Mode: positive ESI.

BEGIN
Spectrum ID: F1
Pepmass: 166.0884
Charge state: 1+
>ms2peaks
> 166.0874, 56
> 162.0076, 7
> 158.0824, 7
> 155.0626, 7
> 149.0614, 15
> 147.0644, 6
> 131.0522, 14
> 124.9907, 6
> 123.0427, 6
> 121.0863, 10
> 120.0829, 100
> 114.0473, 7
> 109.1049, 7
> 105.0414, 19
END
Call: Ion C9H12NO2+, likely [M+H]+ of C9H11NO2; structure open. (p = 0.90). RT 0.8 min.
Assigned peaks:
166.0874: C9H12NO2+ (precursor)
149.0614: C9H9O2+ (loss of NH3)
120.0829: C8H10N+ (loss of CH2O2)
Ranked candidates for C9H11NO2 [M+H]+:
Phenylalanine, NC(Cc1ccccc1)C(=O)O (0.24)
none of these (0.76)

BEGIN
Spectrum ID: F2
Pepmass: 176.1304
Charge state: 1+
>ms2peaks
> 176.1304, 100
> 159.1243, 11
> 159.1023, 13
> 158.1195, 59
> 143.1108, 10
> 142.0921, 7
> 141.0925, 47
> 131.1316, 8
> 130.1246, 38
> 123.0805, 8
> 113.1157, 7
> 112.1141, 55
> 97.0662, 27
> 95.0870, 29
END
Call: Ion C8H18NO3+, likely [M+H]+ of C8H17NO3; structure open. Class: Carboxylic acids and derivatives. (p = 0.95). RT 0.9 min.
Assigned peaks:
176.1304: C8H18NO3+ (precursor)
159.1023: C8H15O3+ (loss of NH3)
158.1195: C8H16NO2+ (loss of H2O)
141.0925: C8H13O2+ (loss of H2O + NH3)
130.1246: C7H16NO+ (loss of CH2O2)
123.0805: C8H11O+ (loss of 2 H2O + NH3)
112.1141: C7H14N+ (loss of CH2O2 + H2O)
97.0662: C6H9O+ (loss of C2H9NO2)
95.0870: C7H11+ (loss of CH7NO3)

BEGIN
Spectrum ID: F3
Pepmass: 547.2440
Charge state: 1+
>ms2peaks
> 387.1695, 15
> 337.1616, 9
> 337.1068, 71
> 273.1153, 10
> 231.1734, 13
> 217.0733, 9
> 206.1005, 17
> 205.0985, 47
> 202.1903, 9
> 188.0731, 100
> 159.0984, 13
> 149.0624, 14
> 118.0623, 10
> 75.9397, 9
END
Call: Ion C32H33F2N2O4+; neutral C32H32F2N2O4, RDBE 17; structure open. RT 1.1 min.
Assigned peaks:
273.1153: C16H17O4+
231.1734: C11H23N2O3+
159.0984: C9H13F2+

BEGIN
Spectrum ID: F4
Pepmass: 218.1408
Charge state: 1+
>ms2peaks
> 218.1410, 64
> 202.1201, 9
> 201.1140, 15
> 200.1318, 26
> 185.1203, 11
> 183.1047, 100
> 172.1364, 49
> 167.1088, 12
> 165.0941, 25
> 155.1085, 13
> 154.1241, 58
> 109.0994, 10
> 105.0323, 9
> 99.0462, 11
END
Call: Best ion formula, uncertain: C10H20NO4+. (p = 0.90). RT 1.6 min.
Assigned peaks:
218.1410: C10H20NO4+ (precursor)
201.1140: C10H17O4+ (loss of NH3)
200.1318: C10H18NO3+ (loss of H2O)
183.1047: C10H15O3+ (loss of H2O + NH3)
172.1364: C9H18NO2+ (loss of CH2O2)
165.0941: C10H13O2+ (loss of 2 H2O + NH3)
155.1085: C9H15O2+ (loss of CH5NO2)
154.1241: C9H16NO+ (loss of CH2O2 + H2O)
99.0462: C5H7O2+

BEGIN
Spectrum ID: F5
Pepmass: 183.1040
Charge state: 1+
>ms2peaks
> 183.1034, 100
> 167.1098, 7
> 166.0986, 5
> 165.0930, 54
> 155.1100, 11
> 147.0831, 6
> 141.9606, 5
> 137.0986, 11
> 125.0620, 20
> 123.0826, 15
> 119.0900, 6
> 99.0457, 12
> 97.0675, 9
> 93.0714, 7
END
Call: The ion is C10H15O3+. (p = 1.00). RT 1.8 min.
Assigned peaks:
183.1034: C10H15O3+ (precursor)
165.0930: C10H13O2+ (loss of H2O)
147.0831: C10H11O+ (loss of 2 H2O)
137.0986: C9H13O+ (loss of CH2O2)
125.0620: C7H9O2+ (loss of C3H6O)
123.0826: C8H11O+ (loss of C2H4O2)
99.0457: C5H7O2+ (loss of C5H8O)
93.0714: C7H9+ (loss of C3H6O3)

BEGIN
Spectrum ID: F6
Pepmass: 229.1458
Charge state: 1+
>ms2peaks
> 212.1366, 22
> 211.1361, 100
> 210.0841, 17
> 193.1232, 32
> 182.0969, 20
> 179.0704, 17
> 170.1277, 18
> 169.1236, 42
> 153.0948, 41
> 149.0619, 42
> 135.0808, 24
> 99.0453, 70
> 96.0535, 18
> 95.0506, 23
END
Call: Ion C12H21O4+, likely [M+H]+ of C12H20O4; structure open. (p = 0.93). RT 2.2 min.
Assigned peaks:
211.1361: C12H19O3+ (loss of H2O)
193.1232: C12H17O2+ (loss of 2 H2O)
169.1236: C10H17O2+ (loss of C2H4O2)
149.0619: C9H9O2+ (loss of C3H12O2)
135.0808: C9H11O+ (loss of C3H10O3)
99.0453: C5H7O2+
95.0506: C6H7O+

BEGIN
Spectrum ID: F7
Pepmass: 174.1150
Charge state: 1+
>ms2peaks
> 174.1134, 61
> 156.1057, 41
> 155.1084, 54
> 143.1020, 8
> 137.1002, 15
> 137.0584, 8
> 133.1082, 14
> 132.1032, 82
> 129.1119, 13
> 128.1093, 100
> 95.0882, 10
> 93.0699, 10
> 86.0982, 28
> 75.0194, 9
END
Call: Ion C8H16NO3+, likely [M+H]+ of C8H15NO3; structure open. Class: Carboxylic acids and derivatives. (p = 0.95). RT 2.3 min.
Assigned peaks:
174.1134: C8H16NO3+ (precursor)
132.1032: C6H14NO2+ (loss of C2H2O)
128.1093: C7H14NO+ (loss of CH2O2)
93.0699: C7H9+ (loss of CH7NO3)
86.0982: C5H12N+ (loss of C3H4O3)
Ranked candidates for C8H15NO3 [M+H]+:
N-acetyl-l-leucine, CC(=O)NC(CC(C)C)C(=O)O (0.12)
N-Acetyl-allo-isoleucine, CCC(C)C(NC(C)=O)C(=O)O (0.07)
N-acetyl-d-norleucine, CCCCC(NC(C)=O)C(=O)O (0.04)
none of these (0.77)

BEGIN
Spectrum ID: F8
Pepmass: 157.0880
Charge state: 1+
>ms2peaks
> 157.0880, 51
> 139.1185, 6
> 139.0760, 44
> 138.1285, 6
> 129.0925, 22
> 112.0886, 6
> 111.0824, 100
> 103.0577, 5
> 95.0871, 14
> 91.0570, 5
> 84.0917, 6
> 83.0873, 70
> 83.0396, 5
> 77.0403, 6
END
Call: The ion is C8H13O3+. (p = 1.00). RT 2.6 min.
Assigned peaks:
157.0880: C8H13O3+ (precursor)
139.0760: C8H11O2+ (loss of H2O)
129.0925: C7H13O2+ (loss of CO)
111.0824: C7H11O+ (loss of CH2O2)
95.0871: C7H11+ (loss of CH2O3)
83.0873: C6H11+ (loss of C2H2O3)
77.0403: C6H5+ (loss of C2H8O3)

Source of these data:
Sample origin: Homo sapiens
Mass spectrometer: maXis
Preparation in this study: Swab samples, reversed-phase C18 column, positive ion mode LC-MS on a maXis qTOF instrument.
Material: swab, mouth
Method: C18 column, positive mode, maXis
Study: Surferbiome Morocco
